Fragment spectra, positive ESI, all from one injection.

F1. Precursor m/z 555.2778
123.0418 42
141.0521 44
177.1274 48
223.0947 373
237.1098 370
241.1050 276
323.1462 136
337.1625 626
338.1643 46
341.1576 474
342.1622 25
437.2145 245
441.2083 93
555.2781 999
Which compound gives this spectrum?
Ion C26H44NaO11+, likely [M+Na]+ of C26H44O11; structure open. (p = 0.99). RT 264 s.
Peaks: m/z 555.2781 C26H44NaO11+ precursor | m/z 441.2083 C20H34NaO9+ | m/z 323.1462 C15H24NaO6+ | m/z 241.1050 C10H18NaO5+ | m/z 237.1098 C11H18NaO4+ | m/z 223.0947 C10H16NaO4+ | m/z 177.1274 C12H17O+ | m/z 141.0521 C5H10NaO3+ | m/z 123.0418 C5H8NaO2+

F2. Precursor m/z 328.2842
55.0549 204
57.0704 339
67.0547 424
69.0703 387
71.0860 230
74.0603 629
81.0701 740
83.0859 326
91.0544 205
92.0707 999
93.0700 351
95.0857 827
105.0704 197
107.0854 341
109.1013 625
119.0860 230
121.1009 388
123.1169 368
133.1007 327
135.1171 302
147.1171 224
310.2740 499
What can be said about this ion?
The ion is C19H38NO3+. (p = 1.00). RT 264 s.
Peaks: m/z 310.2740 C19H36NO2+ | m/z 147.1171 C11H15+ | m/z 135.1171 C10H15+ | m/z 133.1007 C10H13+ | m/z 123.1169 C9H15+ | m/z 121.1009 C9H13+ | m/z 119.0860 C9H11+ | m/z 109.1013 C8H13+ | m/z 107.0854 C8H11+ | m/z 105.0704 C8H9+ | m/z 95.0857 C7H11+ | m/z 93.0700 C7H9+ | m/z 91.0544 C7H7+ | m/z 83.0859 C6H11+ | m/z 81.0701 C6H9+ | m/z 71.0860 C5H11+ | m/z 69.0703 C5H9+ | m/z 67.0547 C5H7+ | m/z 57.0704 C4H9+ | m/z 55.0549 C4H7+

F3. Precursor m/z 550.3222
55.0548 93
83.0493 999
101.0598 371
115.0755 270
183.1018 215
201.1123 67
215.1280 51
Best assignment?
Ion C26H48NO11+, likely [M+NH4]+ of C26H44O11; structure open. Likely class: Carboxylic acids and derivatives. (p = 0.98). RT 264 s.
Peaks: m/z 215.1280 C11H19O4+ | m/z 201.1123 C10H17O4+ | m/z 183.1018 C10H15O3+ | m/z 115.0755 C6H11O2+ | m/z 101.0598 C5H9O2+ | m/z 83.0493 C5H7O+ | m/z 55.0548 C4H7+

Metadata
Source given for the study: environmental samples
Instrument: Q Exactive
Study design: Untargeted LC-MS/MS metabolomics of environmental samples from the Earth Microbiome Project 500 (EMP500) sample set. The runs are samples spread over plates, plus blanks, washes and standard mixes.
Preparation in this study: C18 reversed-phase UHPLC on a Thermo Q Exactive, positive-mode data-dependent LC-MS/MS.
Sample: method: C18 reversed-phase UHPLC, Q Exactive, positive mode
Dataset: EMP 500 Metabolomics
